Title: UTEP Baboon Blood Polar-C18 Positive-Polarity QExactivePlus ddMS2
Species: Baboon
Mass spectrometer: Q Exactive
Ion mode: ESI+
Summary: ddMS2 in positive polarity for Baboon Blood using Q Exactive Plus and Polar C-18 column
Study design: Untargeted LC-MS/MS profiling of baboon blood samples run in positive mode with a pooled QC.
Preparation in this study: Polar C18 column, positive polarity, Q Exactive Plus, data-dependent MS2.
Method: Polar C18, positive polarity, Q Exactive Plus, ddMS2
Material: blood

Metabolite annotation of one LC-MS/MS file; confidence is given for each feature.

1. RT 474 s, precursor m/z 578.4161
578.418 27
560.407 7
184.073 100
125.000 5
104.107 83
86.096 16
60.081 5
lysophosphatidylcholine; LPC 22:1; C30H60NO7P; [M+H]+.
Peaks: 578.418 C30H61NO7P+ (precursor); 560.407 C30H59NO6P+ (loss of H2O); 184.073 C5H15NO4P+; 125.000 C2H6O4P+; 104.107 C5H14NO+; 86.096 C5H12N+; 60.081 C3H10N+

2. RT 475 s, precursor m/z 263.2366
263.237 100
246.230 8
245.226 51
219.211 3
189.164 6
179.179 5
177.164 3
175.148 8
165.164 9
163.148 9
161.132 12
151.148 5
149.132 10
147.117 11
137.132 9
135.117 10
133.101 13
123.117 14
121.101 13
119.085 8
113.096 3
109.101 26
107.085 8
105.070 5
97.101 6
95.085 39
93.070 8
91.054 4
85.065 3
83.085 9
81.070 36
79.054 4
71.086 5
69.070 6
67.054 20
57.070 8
Ion formula C18H31O+; adduct and structure open. Confidence 1.00.
Peaks: 263.237 C18H31O+ (precursor); 245.226 C18H29+ (loss of H2O); 219.211 C16H27+ (loss of C2H4O); 189.164 C14H21+ (loss of C4H10O); 179.179 C13H23+ (loss of C5H8O); 177.164 C13H21+ (loss of C5H10O); 175.148 C13H19+ (loss of C5H12O); 165.164 C12H21+ (loss of C6H10O); 163.148 C12H19+; 161.132 C12H17+; 151.148 C11H19+; 149.132 C11H17+; 147.117 C11H15+; 137.132 C10H17+; 135.117 C10H15+; 133.101 C10H13+; 123.117 C9H15+; 121.101 C9H13+; 119.085 C9H11+; 113.096 C7H13O+; 109.101 C8H13+; 107.085 C8H11+; 105.070 C8H9+; 97.101 C7H13+; 95.085 C7H11+; 93.070 C7H9+; 91.054 C7H7+; 85.065 C5H9O+; 83.085 C6H11+; 81.070 C6H9+; 79.054 C6H7+; 71.086 C5H11+; 69.070 C5H9+; 67.054 C5H7+; 57.070 C4H9+

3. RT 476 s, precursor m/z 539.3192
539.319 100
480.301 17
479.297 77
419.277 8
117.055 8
Ion C27H48NaO9+, likely [M+Na]+ of C27H48O9; structure open. Confidence 0.98.
Peaks: 539.319 C27H48NaO9+ (precursor); 479.297 C25H44NaO7+ (loss of C2H4O2); 419.277 C23H40NaO5+; 117.055 C5H9O3+

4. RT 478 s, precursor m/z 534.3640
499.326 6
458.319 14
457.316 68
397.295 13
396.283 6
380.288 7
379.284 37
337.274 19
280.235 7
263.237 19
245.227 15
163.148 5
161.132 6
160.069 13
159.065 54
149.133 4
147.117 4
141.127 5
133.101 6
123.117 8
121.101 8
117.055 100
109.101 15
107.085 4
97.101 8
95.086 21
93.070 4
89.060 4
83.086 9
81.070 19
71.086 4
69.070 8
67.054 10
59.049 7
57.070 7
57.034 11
Ion C27H52NO9+, likely [M+NH4]+ of C27H48O9; structure open. This ion alone may not settle the call. Confidence 0.92.
Peaks: 499.326 C27H47O8+ (loss of H2O + NH3); 457.316 C25H45O7+ (loss of C2H7NO2); 397.295 C23H41O5+; 337.274 C21H37O3+; 263.237 C18H31O+; 245.227 C18H29+; 163.148 C12H19+; 161.132 C12H17+; 159.065 C7H11O4+; 149.133 C11H17+; 147.117 C11H15+; 141.127 C9H17O+; 133.101 C10H13+; 123.117 C9H15+; 121.101 C9H13+; 117.055 C5H9O3+; 109.101 C8H13+; 107.085 C8H11+; 97.101 C7H13+; 95.086 C7H11+; 93.070 C7H9+; 89.060 C4H9O2+; 83.086 C6H11+; 81.070 C6H9+; 71.086 C5H11+; 69.070 C5H9+; 67.054 C5H7+; 59.049 C3H7O+; 57.070 C4H9+; 57.034 C3H5O+

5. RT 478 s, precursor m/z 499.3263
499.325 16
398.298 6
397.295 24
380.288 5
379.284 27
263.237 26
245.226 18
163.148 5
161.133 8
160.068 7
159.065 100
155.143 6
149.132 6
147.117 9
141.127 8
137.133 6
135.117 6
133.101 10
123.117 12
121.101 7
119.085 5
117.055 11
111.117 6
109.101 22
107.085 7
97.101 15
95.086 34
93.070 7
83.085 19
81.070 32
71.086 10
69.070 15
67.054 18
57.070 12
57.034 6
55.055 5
Ion C27H47O8+, likely [M+H]+ of C27H46O8; structure open. Class: Glycerolipids. Confidence 0.98.
Peaks: 499.325 C27H47O8+ (precursor); 397.295 C23H41O5+; 379.284 C23H39O4+; 263.237 C18H31O+; 245.226 C18H29+; 163.148 C12H19+; 161.133 C12H17+; 159.065 C7H11O4+; 155.143 C10H19O+; 149.132 C11H17+; 147.117 C11H15+; 141.127 C9H17O+; 137.133 C10H17+; 135.117 C10H15+; 133.101 C10H13+; 123.117 C9H15+; 121.101 C9H13+; 119.085 C9H11+; 117.055 C5H9O3+; 111.117 C8H15+; 109.101 C8H13+; 107.085 C8H11+; 97.101 C7H13+; 95.086 C7H11+; 93.070 C7H9+; 83.085 C6H11+; 81.070 C6H9+; 71.086 C5H11+; 69.070 C5H9+; 67.054 C5H7+; 57.070 C4H9+; 57.034 C3H5O+; 55.055 C4H7+
Candidates for C27H46O8 [M+H]+, with the chance of each: 2,3-diacetyloxypropyl 12-acetyloxyoctadec-9-enoate, CCCCCCC(CC=CCCCCCCCC(=O)OCC(COC(C)=O)OC(C)=O)OC(C)=O: 0.26; 2,3-diacetyloxypropyl (E)-3-acetyloxyoctadec-9-enoate, CCCCCCCCC=CCCCCCC(CC(=O)OCC(COC(C)=O)OC(C)=O)OC(C)=O: 0.06; none of these: 0.68
